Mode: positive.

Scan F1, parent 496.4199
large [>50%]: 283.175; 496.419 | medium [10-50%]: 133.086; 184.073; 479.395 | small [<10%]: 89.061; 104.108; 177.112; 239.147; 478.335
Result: C26H58NO7+; most likely C26H54O7 as [M+NH4]+. No structure assigned. Class: Organooxygen compounds. (p = 0.98). It comes off at 2.4 min.
Peak assignments: m/z 496.419 C26H58NO7+ (precursor); m/z 479.395 C26H55O7+; m/z 283.175 C12H27O7+
Ranked candidates for C26H54O7 [M+NH4]+: 3,6,9,12,15,18-Hexaoxadotriacontan-1-ol, CCCCCCCCCCCCCCOCCOCCOCCOCCOCCOCCO (0.48); CCCCCCCCCCCCC(C)OCCOCCOCCOCCOCCOCCO (in silico) (0.05); none of these (0.47)

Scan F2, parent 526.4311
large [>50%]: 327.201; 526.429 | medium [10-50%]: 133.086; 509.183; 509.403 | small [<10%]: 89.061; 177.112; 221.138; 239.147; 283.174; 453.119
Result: C27H60NO8+; most likely C27H56O8 as [M+NH4]+. No structure assigned. Class: Organooxygen compounds. (p = 0.92). It comes off at 2.0 min.
Peak assignments: m/z 526.429 C27H60NO8+ (precursor); m/z 509.403 C27H57O8+; m/z 327.201 C14H31O8+; m/z 283.174 C12H27O7+

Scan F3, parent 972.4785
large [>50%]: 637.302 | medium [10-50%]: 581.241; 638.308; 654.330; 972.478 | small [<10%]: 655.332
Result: Not annotated. It comes off at 2.6 min.

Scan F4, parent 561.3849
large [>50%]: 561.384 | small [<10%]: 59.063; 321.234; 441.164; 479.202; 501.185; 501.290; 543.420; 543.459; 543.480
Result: No confident match or formula. It comes off at 2.4 min.

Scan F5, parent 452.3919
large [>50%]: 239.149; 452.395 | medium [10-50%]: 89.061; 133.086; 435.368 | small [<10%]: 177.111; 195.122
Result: C24H54NO6+; most likely C24H50O6 as [M+NH4]+. No structure assigned. Class: Organooxygen compounds. (p = 0.98). It comes off at 2.5 min.
Peak assignments: m/z 452.395 C24H54NO6+ (precursor); m/z 435.368 C24H51O6+; m/z 239.149 C10H23O6+
Ranked candidates for C24H50O6 [M+NH4]+: CCCCCCCCCCCCCCOCCOCCOCCOCCOCCO (0.43); CCCCCCCCCCCCC(C)OCCOCCOCCOCCOCCO (in silico) (0.05); none of these (0.52)

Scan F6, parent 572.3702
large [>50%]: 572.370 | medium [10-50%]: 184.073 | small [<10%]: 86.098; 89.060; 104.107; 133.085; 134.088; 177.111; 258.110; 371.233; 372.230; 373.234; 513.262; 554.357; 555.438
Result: Fragments are those of a lysophosphatidylcholine. Mass fits LPC 22:4, C30H54NO7P, as [M+H]+. It comes off at 1.9 min.
Peak assignments: m/z 572.370 C30H55NO7P+ (precursor); m/z 554.357 C30H53NO6P+; m/z 373.234 C16H38O7P+; m/z 372.230 C19H35NO4P+; m/z 371.233 C20H36O4P+; m/z 258.110 C8H21NO6P+; m/z 184.073 C5H15NO4P+; m/z 104.107 C5H14NO+

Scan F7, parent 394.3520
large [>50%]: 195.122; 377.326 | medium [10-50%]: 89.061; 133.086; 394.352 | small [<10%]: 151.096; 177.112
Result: C21H48NO5+; most likely C21H44O5 as [M+NH4]+. No structure assigned. Class: Organooxygen compounds. (p = 0.95). It comes off at 2.1 min.
Peak assignments: m/z 394.352 C21H48NO5+ (precursor); m/z 377.326 C21H45O5+; m/z 195.122 C8H19O5+; m/z 151.096 C6H15O4+
Ranked candidates for C21H44O5 [M+NH4]+: 2-[2-[2-(2-tridecoxyethoxy)ethoxy]ethoxy]ethanol, CCCCCCCCCCCCCOCCOCCOCCOCCO (0.26); 2-[2-[2-[2-(11-methyldodecoxy)ethoxy]ethoxy]ethoxy]ethanol, CC(C)CCCCCCCCCCOCCOCCOCCOCCO (0.03); none of these (0.71)

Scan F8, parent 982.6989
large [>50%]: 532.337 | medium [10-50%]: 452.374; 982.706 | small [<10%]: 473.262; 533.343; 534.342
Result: Unknown. It comes off at 2.1 min.

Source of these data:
Method: positive mode
Run type: pooled QC
Data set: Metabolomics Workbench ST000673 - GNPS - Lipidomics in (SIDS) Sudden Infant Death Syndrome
